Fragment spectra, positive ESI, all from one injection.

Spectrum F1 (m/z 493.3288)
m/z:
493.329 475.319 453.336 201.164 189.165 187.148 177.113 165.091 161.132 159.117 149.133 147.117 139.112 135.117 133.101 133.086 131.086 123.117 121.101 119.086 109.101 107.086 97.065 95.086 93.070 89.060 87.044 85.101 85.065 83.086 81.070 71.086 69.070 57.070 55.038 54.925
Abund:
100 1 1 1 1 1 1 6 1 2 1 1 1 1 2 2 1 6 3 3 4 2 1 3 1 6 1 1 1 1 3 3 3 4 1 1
C30H46NaO4+; most likely C30H46O4 as [M+Na]+. No structure assigned. Estimated probability 1.00. Eluted at 5.7 min.
Fragment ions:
- 493.329 C30H46NaO4+ (precursor)
- 475.319 C30H44NaO3+ loss of H2O
- 201.164 C15H21+
- 189.165 C14H21+
- 187.148 C14H19+
- 165.091 C10H13O2+
- 161.132 C12H17+
- 159.117 C12H15+
- 149.133 C11H17+
- 147.117 C11H15+
- 139.112 C9H15O+
- 135.117 C10H15+
- 133.101 C10H13+
- 131.086 C10H11+
- 123.117 C9H15+
- 121.101 C9H13+
- 119.086 C9H11+
- 109.101 C8H13+
- 107.086 C8H11+
- 97.065 C6H9O+
- 95.086 C7H11+
- 93.070 C7H9+
- 87.044 C4H7O2+
- 85.101 C6H13+
- 85.065 C5H9O+
- 83.086 C6H11+
- 81.070 C6H9+
- 71.086 C5H11+
- 69.070 C5H9+
- 57.070 C4H9+
Candidates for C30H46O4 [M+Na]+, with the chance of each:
- 27% enoxolone, CC1(C(=O)O)CCC2(C)CCC3(C)C(=CC(=O)C4C5(C)CCC(O)C(C)(C)C5CCC43C)C2C1
- 15% 7-Oxo-ganoderic acid Z, CC(=CCCC(C)C1CCC2(C)C3=C(CCC12C)C1(C)CCC(O)C(C)(C)C1CC3=O)C(=O)O
- 6% C=C(C)C1CCC2(C(=O)O)CCC3(C)C(CCC4C5(C)CCC(=O)C(C)(C)C5C(O)CC43C)C12
- 52% something else

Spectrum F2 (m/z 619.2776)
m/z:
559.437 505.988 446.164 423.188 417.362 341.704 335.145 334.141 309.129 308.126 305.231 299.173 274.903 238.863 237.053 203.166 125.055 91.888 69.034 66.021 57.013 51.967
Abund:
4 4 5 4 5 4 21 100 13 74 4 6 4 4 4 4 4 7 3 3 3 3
C36H40N2NaO6+; most likely C36H40N2O6 as [M+Na]+. No structure assigned. This ion alone may not settle the call. Estimated probability 0.92. Eluted at 5.6 min.
Fragment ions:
- 423.188 C22H28N2NaO5+
- 334.141 C19H21NNaO3+
- 308.126 C17H19NNaO3+
- 299.173 C16H24N2NaO2+
- 237.053 C13H10NaO3+

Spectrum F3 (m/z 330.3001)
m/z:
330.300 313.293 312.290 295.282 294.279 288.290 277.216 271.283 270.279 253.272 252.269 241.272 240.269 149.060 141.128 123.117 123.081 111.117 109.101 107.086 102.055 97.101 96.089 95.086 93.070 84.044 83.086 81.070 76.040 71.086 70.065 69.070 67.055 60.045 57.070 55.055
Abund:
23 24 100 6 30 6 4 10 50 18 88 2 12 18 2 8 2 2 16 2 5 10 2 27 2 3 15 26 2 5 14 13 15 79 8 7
C19H40NO3+; most likely C19H39NO3 as [M+H]+. No structure assigned. Likely class: Sphingolipids. Estimated probability 0.97. Eluted at 5.6 min.
Fragment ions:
- 330.300 C19H40NO3+ (precursor)
- 312.290 C19H38NO2+ loss of H2O
- 294.279 C19H36NO+ loss of 2 H2O
- 288.290 C17H38NO2+ loss of C2H2O
- 270.279 C17H36NO+ loss of C2H4O2
- 252.269 C17H34N+ loss of C2H6O3
- 240.269 C16H34N+ loss of C3H6O3
- 123.117 C9H15+
- 109.101 C8H13+
- 102.055 C4H8NO2+
- 97.101 C7H13+
- 95.086 C7H11+
- 83.086 C6H11+
- 81.070 C6H9+
- 71.086 C5H11+
- 70.065 C4H8N+
- 69.070 C5H9+
- 67.055 C5H7+
- 60.045 C2H6NO+
- 57.070 C4H9+
- 55.055 C4H7+

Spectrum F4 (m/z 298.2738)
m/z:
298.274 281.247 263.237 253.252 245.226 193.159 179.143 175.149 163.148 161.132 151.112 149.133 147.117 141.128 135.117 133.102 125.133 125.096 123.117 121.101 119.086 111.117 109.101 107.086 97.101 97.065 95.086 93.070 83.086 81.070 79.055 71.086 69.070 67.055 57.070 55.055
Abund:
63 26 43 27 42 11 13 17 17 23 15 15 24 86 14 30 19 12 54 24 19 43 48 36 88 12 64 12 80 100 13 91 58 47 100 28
The ion is C18H36NO2+. Estimated probability 1.00. Eluted at 5.6 min.
Fragment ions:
- 298.274 C18H36NO2+ (precursor)
- 281.247 C18H33O2+ loss of NH3
- 263.237 C18H31O+ loss of H2O + NH3
- 253.252 C17H33O+ loss of CH3NO
- 245.226 C18H29+ loss of 2 H2O + NH3
- 163.148 C12H19+
- 161.132 C12H17+
- 151.112 C10H15O+
- 149.133 C11H17+
- 147.117 C11H15+
- 141.128 C9H17O+
- 135.117 C10H15+
- 133.102 C10H13+
- 125.133 C9H17+
- 125.096 C8H13O+
- 123.117 C9H15+
- 121.101 C9H13+
- 119.086 C9H11+
- 111.117 C8H15+
- 109.101 C8H13+
- 107.086 C8H11+
- 97.101 C7H13+
- 97.065 C6H9O+
- 95.086 C7H11+
- 93.070 C7H9+
- 83.086 C6H11+
- 81.070 C6H9+
- 79.055 C6H7+
- 71.086 C5H11+
- 69.070 C5H9+
- 67.055 C5H7+
- 57.070 C4H9+
- 55.055 C4H7+

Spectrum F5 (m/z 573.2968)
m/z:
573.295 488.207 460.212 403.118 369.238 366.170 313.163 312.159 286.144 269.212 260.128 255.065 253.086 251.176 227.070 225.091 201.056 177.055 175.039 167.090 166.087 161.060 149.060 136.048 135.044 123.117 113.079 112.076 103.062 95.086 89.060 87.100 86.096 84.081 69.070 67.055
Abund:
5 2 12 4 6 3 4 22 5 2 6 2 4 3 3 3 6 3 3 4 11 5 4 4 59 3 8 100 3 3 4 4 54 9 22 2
C34H41N2O6+; most likely C34H40N2O6 as [M+H]+. No structure assigned. Estimated probability 0.97. Eluted at 5.6 min.
Fragment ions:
- 573.295 C34H41N2O6+ (precursor)
- 460.212 C28H30NO5+
- 403.118 C24H19O6+
- 369.238 C19H33N2O5+
- 312.159 C19H22NO3+
- 286.144 C17H20NO3+
- 260.128 C15H18NO3+
- 201.056 C12H9O3+
- 166.087 C9H12NO2+
- 161.060 C10H9O2+
- 135.044 C8H7O2+
- 112.076 C6H10NO+
- 86.096 C5H12N+
- 84.081 C5H10N+
- 69.070 C5H9+
Candidates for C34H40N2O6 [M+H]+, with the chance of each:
- 30% O=C(C1C=CC(c2ccc3c(c2)OCO3)C(C(=O)N2CCCCC2)C1CCc1ccc2c(c1)OCO2)N1CCCCC1
- 11% O=C(C=CC1C(CCc2ccc3c(c2)OCO3)C(C(=O)N2CCCCC2)C1c1ccc2c(c1)OCO2)N1CCCCC1
- 59% something else

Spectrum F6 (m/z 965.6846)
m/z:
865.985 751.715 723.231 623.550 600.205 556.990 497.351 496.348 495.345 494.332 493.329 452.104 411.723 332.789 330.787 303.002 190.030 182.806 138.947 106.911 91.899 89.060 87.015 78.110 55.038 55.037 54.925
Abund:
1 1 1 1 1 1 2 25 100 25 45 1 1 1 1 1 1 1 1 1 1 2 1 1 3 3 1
No confident match or formula. Eluted at 5.7 min.

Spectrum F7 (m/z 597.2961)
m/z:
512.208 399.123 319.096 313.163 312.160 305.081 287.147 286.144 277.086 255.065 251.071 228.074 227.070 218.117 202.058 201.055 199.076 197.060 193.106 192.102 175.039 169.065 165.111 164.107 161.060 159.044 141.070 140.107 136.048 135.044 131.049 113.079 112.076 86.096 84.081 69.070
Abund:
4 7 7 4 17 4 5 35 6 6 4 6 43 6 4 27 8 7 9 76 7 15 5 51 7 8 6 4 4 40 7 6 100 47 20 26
C36H41N2O6+; most likely C36H40N2O6 as [M+H]+. No structure assigned. Likely class: Benzodioxoles. Estimated probability 0.99. Eluted at 5.6 min.
Fragment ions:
- 399.123 C25H19O5+
- 319.096 C20H15O4+
- 312.160 C19H22NO3+
- 286.144 C17H20NO3+
- 277.086 C18H13O3+
- 255.065 C15H11O4+
- 227.070 C14H11O3+
- 218.117 C13H16NO2+
- 201.055 C12H9O3+
- 199.076 C13H11O2+
- 197.060 C13H9O2+
- 192.102 C11H14NO2+
- 175.039 C10H7O3+
- 169.065 C12H9O+
- 164.107 C10H14NO+
- 161.060 C10H9O2+
- 159.044 C10H7O2+
- 141.070 C11H9+
- 135.044 C8H7O2+
- 131.049 C9H7O+
- 112.076 C6H10NO+
- 86.096 C5H12N+
- 84.081 C5H10N+
- 69.070 C5H9+

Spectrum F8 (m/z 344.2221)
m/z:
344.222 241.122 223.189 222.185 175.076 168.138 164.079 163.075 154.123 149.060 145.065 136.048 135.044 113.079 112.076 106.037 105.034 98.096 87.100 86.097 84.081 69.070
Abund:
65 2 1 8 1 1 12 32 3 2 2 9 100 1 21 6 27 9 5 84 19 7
The ion is C21H30NO3+. Possibly formed in the source. Estimated probability 1.00. Eluted at 5.7 min.
Fragment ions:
- 344.222 C21H30NO3+ (precursor)
- 222.185 C14H24NO+
- 163.075 C10H11O2+
- 135.044 C8H7O2+
- 112.076 C6H10NO+
- 105.034 C7H5O+
- 98.096 C6H12N+
- 86.097 C5H12N+
- 84.081 C5H10N+
- 69.070 C5H9+
